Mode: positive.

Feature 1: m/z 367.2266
mz 123.114 intensity 7
mz 143.035 intensity 6
mz 163.037 intensity 100 [C9H7O3+]
mz 205.192 intensity 12
mz 228.146 intensity 6
mz 238.143 intensity 7
mz 239.078 intensity 6
mz 246.018 intensity 7
mz 269.089 intensity 6
mz 302.899 intensity 6
mz 303.018 intensity 8
mz 322.133 intensity 6
mz 323.869 intensity 7
mz 325.150 intensity 6
mz 327.178 intensity 11
mz 353.035 intensity 7
mz 365.142 intensity 24
mz 365.196 intensity 9
Identity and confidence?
Composition C24H31O3+; not identified further. Confidence 0.91. Observed at 605 s.
Structure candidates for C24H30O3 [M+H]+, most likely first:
0.04 CC(C)=CCCC(C)=CCCC(C)=CCOc1cc2ccccc2oc1=O
0.03 Umbelliprenin, CC(C)=CCCC(C)=CCCC(C)=CCOc1ccc2ccc(=O)oc2c1
0.03 6-farnesyloxycoumarin, CC(C)=CCCC(C)=CCCC(C)=CCOc1ccc2oc(=O)ccc2c1
0.90 not listed

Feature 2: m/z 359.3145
mz 81.069 intensity 9 [C6H9+]
mz 83.083 intensity 10
mz 85.100 intensity 10 [C6H13+]
mz 95.086 intensity 8 [C7H11+]
mz 97.100 intensity 6 [C7H13+]
mz 99.116 intensity 5 [C7H15+]
mz 109.101 intensity 7 [C8H13+]
mz 111.116 intensity 3
mz 123.118 intensity 4
mz 125.136 intensity 3
mz 151.150 intensity 4
mz 249.258 intensity 7 [C18H33+]
mz 267.268 intensity 88 [C18H35O+ loss of C3H8O3]
mz 268.265 intensity 8
mz 285.276 intensity 8 [C18H37O2+ loss of C3H6O2]
mz 341.303 intensity 100 [C21H41O3+ loss of H2O]
mz 342.309 intensity 14
mz 343.310 intensity 4
Annotation?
Composition C21H43O4+; not identified further. Confidence 1.00. Observed at 625 s.

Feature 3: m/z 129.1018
mz 87.093 intensity 15 [C4H11N2+ loss of C2H2O]
mz 88.073 intensity 3
mz 116.970 intensity 4
mz 126.971 intensity 5
mz 129.102 intensity 100 [precursor]
Identity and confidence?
C6H13N2O+; most likely C6H12N2O as [M+H]+. No structure assigned. Confidence 0.90. Observed at 876 s.
Structure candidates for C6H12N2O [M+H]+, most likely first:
0.18 1-Acetylpiperazine, CC(=O)N1CCNCC1
0.05 N-[2-(aziridin-1-yl)ethyl]acetamide, CC(=O)NCCN1CC1
0.77 not listed

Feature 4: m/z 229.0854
mz 121.063 intensity 1
mz 142.992 intensity 1
mz 155.088 intensity 1
mz 159.045 intensity 3 [C10H7O2+ loss of C4H6O]
mz 163.039 intensity 1 [C9H7O3+ loss of C5H6]
mz 163.968 intensity 2
mz 173.098 intensity 2
mz 175.038 intensity 12 [C10H7O3+ loss of C4H6]
mz 185.059 intensity 3 [C12H9O2+ loss of C2H4O]
mz 187.040 intensity 2 [C11H7O3+ loss of C3H6]
mz 197.058 intensity 1 [C13H9O2+ loss of CH4O]
mz 201.050 intensity 2
mz 208.058 intensity 2
mz 212.081 intensity 1
mz 213.055 intensity 3 [C13H9O3+ loss of CH4]
mz 214.057 intensity 3
mz 216.143 intensity 1
mz 229.086 intensity 100 [precursor]
Annotation?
Composition C14H13O3+; not identified further. Confidence 0.97. Observed at 596 s.

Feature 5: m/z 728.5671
mz 259.241 intensity 17 [C19H31+]
mz 272.256 intensity 13 [C16H34NO2+]
mz 276.269 intensity 83 [C19H34N+]
mz 277.268 intensity 9
mz 278.274 intensity 7
mz 294.276 intensity 11 [C19H36NO+]
mz 368.317 intensity 10 [C22H42NO3+]
mz 530.493 intensity 15 [C35H64NO2+]
mz 531.490 intensity 9 [C39H63+]
mz 548.502 intensity 53 [C35H66NO3+]
mz 549.508 intensity 28
mz 566.520 intensity 8
mz 567.526 intensity 5
mz 599.502 intensity 18 [C39H67O4+]
mz 600.505 intensity 15
mz 710.555 intensity 100 [C41H76NO8+ loss of H2O]
mz 711.561 intensity 48
mz 712.560 intensity 10
Annotation?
Lipid HexCer 35:2;O3 (C41H77NO9, [M+H]+); chains and positions are not fixed. Confidence 0.95. Observed at 720 s.

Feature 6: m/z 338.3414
mz 83.085 intensity 3 [C6H11+]
mz 95.085 intensity 1 [C7H11+]
mz 97.100 intensity 3 [C7H13+]
mz 100.074 intensity 2 [C5H10NO+]
mz 109.099 intensity 2
mz 111.079 intensity 1 [C7H11O+]
mz 111.116 intensity 2 [C8H15+]
mz 114.091 intensity 2 [C6H12NO+]
mz 121.100 intensity 2 [C9H13+]
mz 125.094 intensity 1
mz 128.106 intensity 2 [C7H14NO+]
mz 135.116 intensity 2 [C10H15+]
mz 156.137 intensity 1 [C9H18NO+]
mz 184.171 intensity 1 [C11H22NO+]
mz 303.304 intensity 3 [C22H39+ loss of H2O + NH3]
mz 321.314 intensity 13 [C22H41O+ loss of NH3]
mz 322.318 intensity 2
mz 338.342 intensity 100 [precursor]
What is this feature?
Lipid FA 22:1 amide (C22H43NO, [M+H]+), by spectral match. Observed at 684 s.

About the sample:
Sample origin: Citrus sinensis
MS platform: maXis 4G
Preparation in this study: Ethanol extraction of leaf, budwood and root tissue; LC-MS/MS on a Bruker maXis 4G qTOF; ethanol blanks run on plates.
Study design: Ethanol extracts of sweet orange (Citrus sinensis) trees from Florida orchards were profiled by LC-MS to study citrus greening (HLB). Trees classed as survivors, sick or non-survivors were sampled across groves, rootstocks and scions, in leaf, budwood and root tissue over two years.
Extract: ethanol
Strain: Hamlin scion
Material: Roots
Data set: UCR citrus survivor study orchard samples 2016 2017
